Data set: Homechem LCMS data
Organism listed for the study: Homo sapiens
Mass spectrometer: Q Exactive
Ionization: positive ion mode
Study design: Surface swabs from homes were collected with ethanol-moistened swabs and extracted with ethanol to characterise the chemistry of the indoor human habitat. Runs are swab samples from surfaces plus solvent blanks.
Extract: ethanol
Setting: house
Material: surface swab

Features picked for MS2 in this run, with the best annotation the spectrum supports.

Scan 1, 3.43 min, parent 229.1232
{143.0857, 133} C11H11+ loss of C4H6O2
{155.0856, 196} C12H11+ loss of C3H6O2
{157.1014, 121} C12H13+ loss of C3H4O2
{168.0934, 307} C13H12+•
{169.1012, 74} C13H13+ loss of C2H4O2
{183.1170, 999} C14H15+ loss of CH2O2
{187.1115, 72} C13H15O+ loss of C2H2O
{201.1275, 117} C14H17O+ loss of CO
{211.1118, 165} C15H15O+ loss of H2O
{229.1226, 469} precursor
-> The ion is C15H17O2+. (p = 1.00)

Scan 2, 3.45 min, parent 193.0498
{105.0700, 164} C8H9+ loss of C2O4
{107.0855, 87}
{133.0650, 106}
{133.1011, 165}
{135.0804, 135}
{147.1169, 108}
{149.0235, 999} C8H5O3+ loss of C2H4O
{161.0599, 111}
{175.0754, 122}
{193.0497, 999} precursor
-> The ion is C10H9O4+. Possibly formed in the source. (p = 0.94)

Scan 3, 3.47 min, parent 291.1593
{95.0856, 192} C7H11+
{99.0441, 87} C5H7O2+
{121.0285, 85} C7H5O2+
{123.0805, 999}
{135.0806, 98}
{163.1120, 116} C11H15O+
{195.0652, 90} C10H11O4+ loss of C7H12
{205.1225, 96} C13H17O2+ loss of C4H6O2
{273.1854, 83}
{291.1591, 366} precursor
-> The ion is C17H23O4+. (p = 0.99)

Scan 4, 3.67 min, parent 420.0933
{83.0494, 66} C5H7O+
{149.0236, 498} C8H5O3+
{175.0029, 140}
{193.0133, 84} C9H5O5+
{193.0491, 426} C10H9O4+
{219.0289, 441} C11H7O5+
{237.0397, 432} C11H9O6+
{367.0444, 71} C19H11O8+ loss of 2 H2O + NH3
{385.0555, 999} C19H13O9+ loss of H2O + NH3
{402.2278, 82}
-> Ion C19H18NO10+; neutral C19H14O10, RDBE 13; structure open.

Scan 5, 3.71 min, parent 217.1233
{95.0857, 106} C7H11+
{105.0701, 15}
{107.0494, 21}
{108.0571, 23}
{121.0286, 290} C7H5O2+ loss of C7H12
{121.0648, 18}
{123.0806, 999}
{199.1120, 19}
{202.0991, 41}
{217.1228, 290} precursor
-> The ion is C14H17O2+. (p = 0.99)

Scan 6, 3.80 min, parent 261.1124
{95.0493, 93} C6H7O+
{95.0856, 60} C7H11+
{121.0287, 65} C7H5O2+
{135.0804, 128}
{159.0806, 123} C11H11O+
{161.0963, 61} C11H13O+
{187.0756, 260} C12H11O2+ loss of C3H6O2
{188.0833, 999} C12H12O2+•
{189.0912, 124} C12H13O2+ loss of C3H4O2
{261.1125, 353} precursor
-> The ion is C15H17O4+. (p = 0.99)

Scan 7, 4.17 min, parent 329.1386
{105.0699, 273} C8H9+
{107.0491, 146} C7H7O+
{133.0648, 875} C9H9O+
{137.0598, 814} C8H9O2+
{149.0599, 78} C9H9O2+
{175.0753, 408} C11H11O2+
{193.0864, 107} C11H13O3+
{287.1279, 999} C17H19O4+ loss of C2H2O
{311.1619, 44}
{329.1378, 70} precursor
-> The ion is C19H21O5+. (p = 1.00)

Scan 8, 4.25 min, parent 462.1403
{107.0856, 42} C8H11+
{125.0962, 65} C8H13O+
{149.0235, 408} C8H5O3+
{175.0030, 115}
{193.0136, 128} C9H5O5+
{235.0968, 41} C13H15O4+
{261.0758, 96} C14H13O5+
{279.0868, 48} C14H15O6+
{409.0934, 47} C22H17O8+ loss of 2 H2O + NH3
{427.1026, 999} C22H19O9+ loss of H2O + NH3
-> C22H24NO10+; most likely C22H20O10 as [M+NH4]+. No structure assigned. (p = 0.98)

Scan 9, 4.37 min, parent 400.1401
{103.0179, 20}
{130.0289, 26}
{148.0393, 561} C8H6NO2+
{149.0234, 762} C8H5O3+
{166.0499, 248} C8H8NO3+
{216.1023, 42} C13H14NO2+
{234.1126, 559} C13H16NO3+
{235.0964, 210} C13H15O4+
{382.1285, 256} C21H20NO6+ loss of H2O
{400.1393, 999} precursor
-> C21H22NO7+; most likely C21H21NO7 as [M+H]+. No structure assigned. (p = 0.87)

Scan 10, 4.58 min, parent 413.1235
{149.0235, 319} C8H5O3+
{185.0598, 61} C12H9O2+
{193.0496, 999} C10H9O4+
{203.0704, 57} C12H11O3+
{247.0968, 45} C14H15O4+
{297.0394, 67} C16H9O6+
{313.0707, 85} C17H13O6+
{341.0659, 280} C18H13O7+ loss of C4H8O
{359.0764, 212} C18H15O8+ loss of C4H6
{413.1240, 43} precursor
-> Best ion formula, uncertain: C22H21O8+. (p = 0.79)

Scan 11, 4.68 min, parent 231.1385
{95.0856, 138} C7H11+
{105.0701, 19}
{108.0571, 26}
{121.0648, 26}
{123.0805, 999}
{135.0441, 245} C8H7O2+ loss of C7H12
{173.0966, 19}
{213.1275, 20}
{216.1147, 27}
{231.1383, 223} precursor
-> The ion is C15H19O2+. (p = 0.99)

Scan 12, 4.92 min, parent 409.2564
{81.0702, 74} C6H9+
{93.0700, 84} C7H9+
{95.0856, 119} C7H11+
{105.0701, 70} C8H9+
{107.0855, 92} C8H11+
{121.1011, 67}
{123.0807, 165}
{135.0808, 71}
{149.0234, 120} C8H5O3+
{409.2573, 999} precursor
-> The ion is C21H38NaO6+. Another ion of the same compound would help confirm this. (p = 0.90)
